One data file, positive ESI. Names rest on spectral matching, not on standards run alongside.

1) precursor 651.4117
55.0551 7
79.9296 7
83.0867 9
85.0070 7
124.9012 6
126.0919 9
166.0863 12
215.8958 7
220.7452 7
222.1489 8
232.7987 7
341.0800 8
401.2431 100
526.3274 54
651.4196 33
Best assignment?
No annotation. Retention time: 249 s.

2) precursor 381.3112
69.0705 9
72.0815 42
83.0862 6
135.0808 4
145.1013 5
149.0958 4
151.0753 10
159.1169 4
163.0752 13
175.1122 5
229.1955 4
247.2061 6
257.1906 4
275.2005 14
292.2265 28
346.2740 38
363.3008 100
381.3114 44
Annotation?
The ion is C22H41N2O3+. Confidence 0.98. Retention time: 250 s.
Peak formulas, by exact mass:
69.0705 C5H9+
72.0815 C4H10N+
83.0862 C6H11+
145.1013 C11H13+
151.0753 C9H11O2+
163.0752 C10H11O2+
175.1122 C12H15O+
247.2061 C17H27O+
346.2740 C22H36NO2+ loss of H2O + NH3
363.3008 C22H39N2O2+ loss of H2O
381.3114 C22H41N2O3+ precursor

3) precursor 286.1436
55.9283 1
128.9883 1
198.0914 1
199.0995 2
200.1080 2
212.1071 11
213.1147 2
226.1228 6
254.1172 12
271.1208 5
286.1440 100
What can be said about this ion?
The ion is C17H20NO3+. Confidence 0.98. Retention time: 250 s.
Peak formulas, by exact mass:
198.0914 C13H12NO+ loss of C4H8O2
199.0995 C13H13NO+•
200.1080 C13H14NO+ loss of C4H6O2
212.1071 C14H14NO+ loss of C3H6O2
213.1147 C14H15NO+•
226.1228 C15H16NO+ loss of C2H4O2
254.1172 C16H16NO2+ loss of CH4O
271.1208 C16H17NO3+•
286.1440 C17H20NO3+ precursor

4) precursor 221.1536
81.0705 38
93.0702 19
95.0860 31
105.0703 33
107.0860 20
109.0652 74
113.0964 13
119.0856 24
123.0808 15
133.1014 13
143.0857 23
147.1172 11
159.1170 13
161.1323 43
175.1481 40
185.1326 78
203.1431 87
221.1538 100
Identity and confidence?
The ion is C14H21O2+. Confidence 0.99. Retention time: 252 s.
Peak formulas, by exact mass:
81.0705 C6H9+
93.0702 C7H9+
95.0860 C7H11+
105.0703 C8H9+
107.0860 C8H11+
109.0652 C7H9O+
113.0964 C7H13O+
119.0856 C9H11+
123.0808 C8H11O+ loss of C6H10O
133.1014 C10H13+ loss of C4H8O2
143.0857 C11H11+ loss of C3H10O2
147.1172 C11H15+ loss of C3H6O2
159.1170 C12H15+ loss of C2H6O2
161.1323 C12H17+ loss of C2H4O2
175.1481 C13H19+ loss of CH2O2
185.1326 C14H17+ loss of 2 H2O
203.1431 C14H19O+ loss of H2O
221.1538 C14H21O2+ precursor

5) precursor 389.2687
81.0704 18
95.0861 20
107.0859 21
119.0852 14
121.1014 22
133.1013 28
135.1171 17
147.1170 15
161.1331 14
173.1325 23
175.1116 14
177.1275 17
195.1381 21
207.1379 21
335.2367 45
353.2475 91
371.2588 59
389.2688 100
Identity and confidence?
The ion is C24H37O4+. Likely class: Steroids and steroid derivatives. Confidence 1.00. Retention time: 255 s.
Possible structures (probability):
CC(CCC(=O)O)C1CCC2C3C(=O)C(O)C4CC(O)CCC4(C)C3CCC12C as [M+H-H2O]+ (30%)
9(11),(5beta)-Cholenic acid-3alpha-ol-12-one, CC(CCC(=O)O)C1CCC2C3CCC4CC(O)CCC4(C)C3=CC(=O)C12C as [M+H]+ (7%)
3beta-Hydroxy-11-oxo-5beta-chol-8-en-24-oic Acid, CC(CCC(=O)O)C1CCC2C3=C(C(=O)CC21C)C1(C)CCC(O)CC1CC3 as [M+H]+ (5%)
3,6-Diketocholanic acid, CC(CCC(=O)O)C1CCC2C3CC(=O)C4CC(=O)CCC4(C)C3CCC12C as [M+H]+ (4%)
something else (54%)
Peak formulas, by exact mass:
81.0704 C6H9+
95.0861 C7H11+
107.0859 C8H11+
119.0852 C9H11+
121.1014 C9H13+
133.1013 C10H13+
135.1171 C10H15+
147.1170 C11H15+
161.1331 C12H17+
173.1325 C13H17+
175.1116 C12H15O+
177.1275 C12H17O+
195.1381 C12H19O2+
207.1379 C13H19O2+
335.2367 C24H31O+ loss of 3 H2O
353.2475 C24H33O2+ loss of 2 H2O
371.2588 C24H35O3+ loss of H2O
389.2688 C24H37O4+ precursor

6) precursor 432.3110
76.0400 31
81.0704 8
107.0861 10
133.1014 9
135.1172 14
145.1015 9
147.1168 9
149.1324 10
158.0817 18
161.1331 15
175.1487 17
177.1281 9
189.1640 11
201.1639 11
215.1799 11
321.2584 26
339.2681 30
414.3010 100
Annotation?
Glycoursodeoxycholic acid, C26H43NO5, [M+H-H2O]+, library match (level 2). SMILES CC(CCC(=O)NCC(=O)O)C1CCC2C3C(O)CC4CC(O)CCC4(C)C3CCC12C A positional isomer or stereoisomer could give the same spectrum. Class: Lipids and lipid-like molecules > Steroids and steroid derivatives. Retention time: 259 s.
Peak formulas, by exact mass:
76.0400 C2H6NO2+
81.0704 C6H9+
107.0861 C8H11+
133.1014 C10H13+
135.1172 C10H15+
145.1015 C11H13+
147.1168 C11H15+
149.1324 C11H17+
158.0817 C7H12NO3+ (*C(C)CCC(=O)NCC(=O)O)
161.1331 C12H17+
175.1487 C13H19+
177.1281 C12H17O+
189.1640 C14H21+
201.1639 C15H21+
215.1799 C16H23+
321.2584 C24H33+
339.2681 C24H35O+ loss of C2H7NO3
414.3010 C26H40NO3+ loss of H2O

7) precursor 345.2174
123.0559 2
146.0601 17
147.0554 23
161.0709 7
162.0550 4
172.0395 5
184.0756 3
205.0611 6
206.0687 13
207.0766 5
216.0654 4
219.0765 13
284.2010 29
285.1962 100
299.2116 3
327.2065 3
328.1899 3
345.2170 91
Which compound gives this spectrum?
Likely formula C20H28N2O3 ([M+H]+, ion C20H29N2O3+). Confidence 0.86. Retention time: 261 s.
Peak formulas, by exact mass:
146.0601 C9H8NO+
147.0554 C8H7N2O+
161.0709 C9H9N2O+
162.0550 C9H8NO2+
172.0395 C10H6NO2+
205.0611 C10H9N2O3+
206.0687 C10H10N2O3+•
207.0766 C10H11N2O3+
216.0654 C12H10NO3+
219.0765 C11H11N2O3+
284.2010 C19H26NO+ loss of CH3NO2
285.1962 C18H25N2O+ loss of C2H4O2
345.2170 C20H29N2O3+ precursor

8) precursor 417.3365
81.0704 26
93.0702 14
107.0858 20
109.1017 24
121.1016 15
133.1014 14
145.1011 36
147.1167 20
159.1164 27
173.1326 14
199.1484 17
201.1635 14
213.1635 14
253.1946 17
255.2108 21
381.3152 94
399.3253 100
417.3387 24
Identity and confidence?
The ion is C27H45O3+. Likely class: Steroids and steroid derivatives. Confidence 1.00. Retention time: 262 s.
Peak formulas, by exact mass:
81.0704 C6H9+
93.0702 C7H9+
107.0858 C8H11+
109.1017 C8H13+
121.1016 C9H13+
133.1014 C10H13+
145.1011 C11H13+
147.1167 C11H15+
159.1164 C12H15+
173.1326 C13H17+
199.1484 C15H19+
201.1635 C15H21+
213.1635 C16H21+
255.2108 C19H27+
381.3152 C27H41O+ loss of 2 H2O
399.3253 C27H43O2+ loss of H2O
417.3387 C27H45O3+ precursor

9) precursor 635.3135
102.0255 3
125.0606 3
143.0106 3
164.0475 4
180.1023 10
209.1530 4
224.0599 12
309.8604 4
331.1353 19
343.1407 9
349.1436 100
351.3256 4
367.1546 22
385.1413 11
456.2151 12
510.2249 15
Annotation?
Not annotated. Retention time: 264 s.

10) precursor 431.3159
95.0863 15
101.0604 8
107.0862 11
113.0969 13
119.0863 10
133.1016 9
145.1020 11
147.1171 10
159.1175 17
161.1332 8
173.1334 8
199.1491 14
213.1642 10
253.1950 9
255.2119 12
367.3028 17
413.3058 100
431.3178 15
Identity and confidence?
The ion is C27H43O4+. Likely class: Steroids and steroid derivatives. Confidence 1.00. Retention time: 265 s.
Peak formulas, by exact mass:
95.0863 C7H11+
101.0604 C5H9O2+
107.0862 C8H11+
113.0969 C7H13O+
119.0863 C9H11+
133.1016 C10H13+
145.1020 C11H13+
147.1171 C11H15+
159.1175 C12H15+
161.1332 C12H17+
173.1334 C13H17+
199.1491 C15H19+
213.1642 C16H21+
253.1950 C19H25+
255.2119 C19H27+
413.3058 C27H41O3+ loss of H2O
431.3178 C27H43O4+ precursor

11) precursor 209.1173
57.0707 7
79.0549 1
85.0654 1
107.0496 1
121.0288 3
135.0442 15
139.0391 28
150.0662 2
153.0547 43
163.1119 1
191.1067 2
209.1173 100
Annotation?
The ion is C12H17O3+. Confidence 1.00. Retention time: 267 s.
Peak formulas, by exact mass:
57.0707 C4H9+
121.0288 C7H5O2+ loss of C5H12O
135.0442 C8H7O2+ loss of C4H10O
139.0391 C7H7O3+ loss of C5H10
153.0547 C8H9O3+ loss of C4H8
209.1173 C12H17O3+ precursor

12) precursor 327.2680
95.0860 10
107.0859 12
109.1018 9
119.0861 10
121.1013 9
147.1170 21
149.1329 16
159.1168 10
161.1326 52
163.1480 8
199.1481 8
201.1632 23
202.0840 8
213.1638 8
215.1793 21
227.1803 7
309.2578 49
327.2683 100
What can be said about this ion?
The ion is C23H35O+. Likely class: Steroids and steroid derivatives. Confidence 1.00. Retention time: 269 s.
Possible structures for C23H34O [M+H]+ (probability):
C=C1C=CCC23CCC4C(CCC5CC(O)CCC54C)C2CCC13 (7%)
C#CC(C)C1CCC2C3CC=C4CC(O)CCC4(C)C3CCC12C (6%)
CC1CC(O)CC2CCC3=C4CCC5CCCCC5C4=CCC3C12 (3%)
something else (84%)
Peak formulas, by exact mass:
95.0860 C7H11+
107.0859 C8H11+
109.1018 C8H13+
119.0861 C9H11+
121.1013 C9H13+
147.1170 C11H15+
149.1329 C11H17+
159.1168 C12H15+
161.1326 C12H17+
163.1480 C12H19+
199.1481 C15H19+
213.1638 C16H21+
215.1793 C16H23+
227.1803 C17H23+
309.2578 C23H33+ loss of H2O
327.2683 C23H35O+ precursor

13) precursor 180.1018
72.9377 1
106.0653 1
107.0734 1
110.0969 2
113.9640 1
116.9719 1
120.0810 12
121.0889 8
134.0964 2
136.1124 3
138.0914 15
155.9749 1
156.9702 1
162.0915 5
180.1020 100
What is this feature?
The ion is C10H14NO2+. Confidence 0.99. Retention time: 270 s.
Peak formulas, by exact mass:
106.0653 C7H8N+ loss of C3H6O2
110.0969 C7H12N+ loss of C3H2O2
120.0810 C8H10N+ loss of C2H4O2
121.0889 C8H11N+•
134.0964 C9H12N+ loss of CH2O2
136.1124 C9H14N+ loss of CO2
138.0914 C8H12NO+ loss of C2H2O
162.0915 C10H12NO+ loss of H2O
180.1020 C10H14NO2+ precursor

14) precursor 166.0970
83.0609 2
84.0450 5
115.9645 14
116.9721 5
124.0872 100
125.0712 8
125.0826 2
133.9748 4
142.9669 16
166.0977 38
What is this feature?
Likely formula C8H11N3O ([M+H]+, ion C8H12N3O+). Likely class: Organonitrogen compounds. Confidence 0.95. Retention time: 272 s.
Possible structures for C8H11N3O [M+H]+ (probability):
N-(4,6-dimethylpyrimidin-2-yl)acetamide, CC(=O)Nc1nc(C)cc(C)n1 (5%)
N-(2,5-dimethylpyrimidin-4-yl)acetamide, CC(=O)Nc1nc(C)ncc1C (in silico) (5%)
something else (90%)
Peak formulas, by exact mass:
84.0450 C4H6NO+ loss of C4H6N2
124.0872 C6H10N3+ loss of C2H2O
125.0712 C6H9N2O+ loss of C2H3N
166.0977 C8H12N3O+ precursor

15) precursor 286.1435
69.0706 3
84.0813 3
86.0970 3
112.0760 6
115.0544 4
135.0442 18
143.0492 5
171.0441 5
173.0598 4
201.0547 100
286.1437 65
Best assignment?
C17H19NO3, seen as [M+H]+. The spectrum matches Piperine, O=C(C=CC=Cc1ccc2c(c1)OCO2)N1CCCCC1 (MSI level 2). Belongs to Alkaloids and derivatives. Retention time: 273 s.
Peak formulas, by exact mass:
69.0706 C5H9+
84.0813 C5H10N+ tetrahydropyridinium (piperidine type)
86.0970 C5H12N+ (*N1CCCCC1)
112.0760 C6H10NO+ (*C(=O)N1CCCCC1)
115.0544 C9H7+
135.0442 C8H7O2+
143.0492 C10H7O+
171.0441 C11H7O2+
173.0598 C11H9O2+ (*C=CC=Cc1ccc2c(c1)OCO2)
201.0547 C12H9O3+ (*C(=O)C=CC=Cc1ccc2c(c1)OCO2)
286.1437 C17H20NO3+ precursor

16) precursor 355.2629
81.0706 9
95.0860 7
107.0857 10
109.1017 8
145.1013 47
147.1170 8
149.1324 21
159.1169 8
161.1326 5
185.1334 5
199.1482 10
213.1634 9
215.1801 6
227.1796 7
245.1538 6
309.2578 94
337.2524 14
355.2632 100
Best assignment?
The ion is C24H35O2+. Likely class: Steroids and steroid derivatives. Confidence 1.00. Retention time: 284 s.
Peak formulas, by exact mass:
81.0706 C6H9+
95.0860 C7H11+
107.0857 C8H11+
109.1017 C8H13+
145.1013 C11H13+
147.1170 C11H15+
149.1324 C11H17+
159.1169 C12H15+
161.1326 C12H17+
185.1334 C14H17+
199.1482 C15H19+
213.1634 C16H21+
215.1801 C16H23+
227.1796 C17H23+
245.1538 C16H21O2+
309.2578 C23H33+ loss of CH2O2
337.2524 C24H33O+ loss of H2O
355.2632 C24H35O2+ precursor

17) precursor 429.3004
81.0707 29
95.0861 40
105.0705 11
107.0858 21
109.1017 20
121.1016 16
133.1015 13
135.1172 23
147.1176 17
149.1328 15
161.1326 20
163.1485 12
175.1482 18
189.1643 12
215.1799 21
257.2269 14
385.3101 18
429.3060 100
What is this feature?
No confident match or formula. Retention time: 286 s.

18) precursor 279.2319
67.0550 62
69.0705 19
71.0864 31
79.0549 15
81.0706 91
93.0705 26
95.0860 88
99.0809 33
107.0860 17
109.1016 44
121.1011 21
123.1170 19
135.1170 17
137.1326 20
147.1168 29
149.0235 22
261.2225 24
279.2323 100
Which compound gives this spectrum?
The ion is C18H31O2+. Likely class: Fatty Acyls. Confidence 1.00. Retention time: 287 s.
Peak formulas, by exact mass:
67.0550 C5H7+
69.0705 C5H9+
71.0864 C5H11+
79.0549 C6H7+
81.0706 C6H9+
93.0705 C7H9+
95.0860 C7H11+
99.0809 C6H11O+
107.0860 C8H11+
109.1016 C8H13+
121.1011 C9H13+
123.1170 C9H15+
135.1170 C10H15+
137.1326 C10H17+
147.1168 C11H15+
261.2225 C18H29O+ loss of H2O
279.2323 C18H31O2+ precursor

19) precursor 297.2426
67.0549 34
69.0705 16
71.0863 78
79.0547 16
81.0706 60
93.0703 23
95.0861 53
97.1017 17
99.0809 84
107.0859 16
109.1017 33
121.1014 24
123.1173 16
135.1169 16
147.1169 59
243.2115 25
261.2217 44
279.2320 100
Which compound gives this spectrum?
The ion is C18H33O3+. Confidence 1.00. Retention time: 287 s.
Peak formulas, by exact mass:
67.0549 C5H7+
69.0705 C5H9+
71.0863 C5H11+
79.0547 C6H7+
81.0706 C6H9+
93.0703 C7H9+
95.0861 C7H11+
97.1017 C7H13+
99.0809 C6H11O+
107.0859 C8H11+
109.1017 C8H13+
121.1014 C9H13+
123.1173 C9H15+
135.1169 C10H15+
147.1169 C11H15+
243.2115 C18H27+ loss of 3 H2O
261.2217 C18H29O+ loss of 2 H2O
279.2320 C18H31O2+ loss of H2O

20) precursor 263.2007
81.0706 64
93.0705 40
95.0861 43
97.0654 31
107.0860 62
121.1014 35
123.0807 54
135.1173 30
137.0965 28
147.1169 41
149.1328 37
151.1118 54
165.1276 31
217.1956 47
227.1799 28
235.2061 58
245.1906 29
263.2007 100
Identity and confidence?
The ion is C17H27O2+. Confidence 1.00. Retention time: 288 s.
Peak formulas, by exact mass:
81.0706 C6H9+
93.0705 C7H9+
95.0861 C7H11+
97.0654 C6H9O+
107.0860 C8H11+
121.1014 C9H13+
123.0807 C8H11O+
135.1173 C10H15+
137.0965 C9H13O+
147.1169 C11H15+
149.1328 C11H17+
151.1118 C10H15O+
165.1276 C11H17O+ loss of C6H10O
217.1956 C16H25+ loss of CH2O2
227.1799 C17H23+ loss of 2 H2O
235.2061 C16H27O+ loss of CO
245.1906 C17H25O+ loss of H2O
263.2007 C17H27O2+ precursor

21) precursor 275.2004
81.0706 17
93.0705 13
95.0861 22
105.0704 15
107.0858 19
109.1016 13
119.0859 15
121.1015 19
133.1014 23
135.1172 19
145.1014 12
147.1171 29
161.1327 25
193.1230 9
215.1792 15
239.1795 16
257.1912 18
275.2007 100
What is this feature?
The ion is C18H27O2+. Likely class: Fatty Acyls. Confidence 1.00. Retention time: 291 s.
Peak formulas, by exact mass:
81.0706 C6H9+
93.0705 C7H9+
95.0861 C7H11+
105.0704 C8H9+
107.0858 C8H11+
109.1016 C8H13+
119.0859 C9H11+
121.1015 C9H13+
133.1014 C10H13+
135.1172 C10H15+
145.1014 C11H13+
147.1171 C11H15+
161.1327 C12H17+
193.1230 C12H17O2+ loss of C6H10
215.1792 C16H23+ loss of C2H4O2
239.1795 C18H23+ loss of 2 H2O
257.1912 C18H25O+ loss of H2O
275.2007 C18H27O2+ precursor

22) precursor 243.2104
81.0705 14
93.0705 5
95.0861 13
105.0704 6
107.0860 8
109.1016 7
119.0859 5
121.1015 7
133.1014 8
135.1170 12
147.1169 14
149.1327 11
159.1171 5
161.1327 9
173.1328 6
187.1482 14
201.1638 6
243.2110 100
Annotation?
The ion is C18H27+. Confidence 1.00. Retention time: 291 s.
Peak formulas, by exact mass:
81.0705 C6H9+
93.0705 C7H9+
95.0861 C7H11+
105.0704 C8H9+
107.0860 C8H11+
109.1016 C8H13+
119.0859 C9H11+
121.1015 C9H13+
133.1014 C10H13+
135.1170 C10H15+
147.1169 C11H15+ loss of C7H12
149.1327 C11H17+ loss of C7H10
159.1171 C12H15+ loss of C6H12
161.1327 C12H17+ loss of C6H10
173.1328 C13H17+ loss of C5H10
187.1482 C14H19+ loss of C4H8
201.1638 C15H21+ loss of C3H6
243.2110 C18H27+ precursor

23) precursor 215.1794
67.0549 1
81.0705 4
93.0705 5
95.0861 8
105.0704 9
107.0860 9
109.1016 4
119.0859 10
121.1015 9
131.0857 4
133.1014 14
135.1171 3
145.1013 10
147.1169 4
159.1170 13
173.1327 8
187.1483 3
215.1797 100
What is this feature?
The ion is C16H23+. Confidence 1.00. Retention time: 291 s.
Peak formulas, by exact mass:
67.0549 C5H7+
81.0705 C6H9+
93.0705 C7H9+
95.0861 C7H11+
105.0704 C8H9+
107.0860 C8H11+
109.1016 C8H13+
119.0859 C9H11+ loss of C7H12
121.1015 C9H13+ loss of C7H10
131.0857 C10H11+ loss of C6H12
133.1014 C10H13+ loss of C6H10
135.1171 C10H15+ loss of C6H8
145.1013 C11H13+ loss of C5H10
147.1169 C11H15+ loss of C5H8
159.1170 C12H15+ loss of C4H8
173.1327 C13H17+ loss of C3H6
187.1483 C14H19+ loss of C2H4
215.1797 C16H23+ precursor

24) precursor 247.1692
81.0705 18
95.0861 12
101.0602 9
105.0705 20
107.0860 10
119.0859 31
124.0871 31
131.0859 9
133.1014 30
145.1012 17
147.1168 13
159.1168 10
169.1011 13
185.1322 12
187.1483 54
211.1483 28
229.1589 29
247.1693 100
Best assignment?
The ion is C16H23O2+. Confidence 1.00. Retention time: 291 s.
Peak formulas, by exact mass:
81.0705 C6H9+
95.0861 C7H11+
101.0602 C5H9O2+
105.0705 C8H9+
107.0860 C8H11+
119.0859 C9H11+
131.0859 C10H11+
133.1014 C10H13+
145.1012 C11H13+
147.1168 C11H15+
159.1168 C12H15+ loss of C4H8O2
169.1011 C13H13+ loss of C3H10O2
185.1322 C14H17+ loss of C2H6O2
187.1483 C14H19+ loss of C2H4O2
211.1483 C16H19+ loss of 2 H2O
229.1589 C16H21O+ loss of H2O
247.1693 C16H23O2+ precursor

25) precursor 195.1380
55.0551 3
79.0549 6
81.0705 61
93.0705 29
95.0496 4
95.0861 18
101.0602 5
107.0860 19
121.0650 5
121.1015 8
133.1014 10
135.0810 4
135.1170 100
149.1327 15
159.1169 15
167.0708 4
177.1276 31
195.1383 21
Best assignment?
The ion is C12H19O2+. Confidence 1.00. Retention time: 291 s.
Peak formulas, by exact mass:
79.0549 C6H7+
81.0705 C6H9+
93.0705 C7H9+
95.0861 C7H11+
101.0602 C5H9O2+ loss of C7H10
107.0860 C8H11+ loss of C4H8O2
121.0650 C8H9O+ loss of C4H10O
121.1015 C9H13+ loss of C3H6O2
133.1014 C10H13+ loss of C2H6O2
135.0810 C9H11O+ loss of C3H8O
135.1170 C10H15+ loss of C2H4O2
149.1327 C11H17+ loss of CH2O2
159.1169 C12H15+ loss of 2 H2O
177.1276 C12H17O+ loss of H2O
195.1383 C12H19O2+ precursor

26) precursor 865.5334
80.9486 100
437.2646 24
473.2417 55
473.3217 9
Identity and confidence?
No annotation. Retention time: 292 s.

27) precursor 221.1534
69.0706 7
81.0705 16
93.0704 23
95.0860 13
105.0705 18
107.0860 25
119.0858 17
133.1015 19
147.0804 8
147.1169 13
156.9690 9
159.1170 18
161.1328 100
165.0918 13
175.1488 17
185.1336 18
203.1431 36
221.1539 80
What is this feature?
Likely formula C14H20O2 ([M+H]+, ion C14H21O2+). Confidence 0.85. Retention time: 294 s.
Peak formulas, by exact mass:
69.0706 C5H9+
81.0705 C6H9+
93.0704 C7H9+
95.0860 C7H11+
105.0705 C8H9+
107.0860 C8H11+
119.0858 C9H11+
133.1015 C10H13+ loss of C4H8O2
147.0804 C10H11O+ loss of C4H10O
147.1169 C11H15+ loss of C3H6O2
159.1170 C12H15+ loss of C2H6O2
161.1328 C12H17+ loss of C2H4O2
165.0918 C10H13O2+ loss of C4H8
175.1488 C13H19+ loss of CH2O2
185.1336 C14H17+ loss of 2 H2O
203.1431 C14H19O+ loss of H2O
221.1539 C14H21O2+ precursor

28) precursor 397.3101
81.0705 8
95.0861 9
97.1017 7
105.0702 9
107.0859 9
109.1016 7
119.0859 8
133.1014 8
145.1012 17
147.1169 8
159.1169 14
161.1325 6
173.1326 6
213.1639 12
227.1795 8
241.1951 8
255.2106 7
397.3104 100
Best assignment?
The ion is C27H41O2+. Likely class: Steroids and steroid derivatives. Confidence 1.00. Retention time: 295 s.
Peak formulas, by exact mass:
81.0705 C6H9+
95.0861 C7H11+
97.1017 C7H13+
105.0702 C8H9+
107.0859 C8H11+
109.1016 C8H13+
119.0859 C9H11+
133.1014 C10H13+
145.1012 C11H13+
147.1169 C11H15+
159.1169 C12H15+
161.1325 C12H17+
173.1326 C13H17+
213.1639 C16H21+
227.1795 C17H23+
241.1951 C18H25+
255.2106 C19H27+
397.3104 C27H41O2+ precursor

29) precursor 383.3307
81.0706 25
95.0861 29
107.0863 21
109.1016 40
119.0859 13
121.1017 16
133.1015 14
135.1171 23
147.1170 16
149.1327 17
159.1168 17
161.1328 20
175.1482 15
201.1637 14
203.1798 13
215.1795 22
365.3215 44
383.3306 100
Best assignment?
The ion is C27H43O+. Likely class: Steroids and steroid derivatives. Confidence 1.00. Retention time: 297 s.
Peak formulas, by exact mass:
81.0706 C6H9+
95.0861 C7H11+
107.0863 C8H11+
109.1016 C8H13+
119.0859 C9H11+
121.1017 C9H13+
133.1015 C10H13+
135.1171 C10H15+
147.1170 C11H15+
149.1327 C11H17+
159.1168 C12H15+
161.1328 C12H17+
175.1482 C13H19+
201.1637 C15H21+
203.1798 C15H23+
215.1795 C16H23+
365.3215 C27H41+ loss of H2O
383.3306 C27H43O+ precursor

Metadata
Organism: Homo sapiens
MS platform: Q Exactive
Sample: extract: methanol-water (1:1); method: C18 reverse phase, ESI positive, Q Exactive; clinical group: rheumatoid arthritis; time: visit T2; treatment: anti-inflammatory diet; material: feces
Study: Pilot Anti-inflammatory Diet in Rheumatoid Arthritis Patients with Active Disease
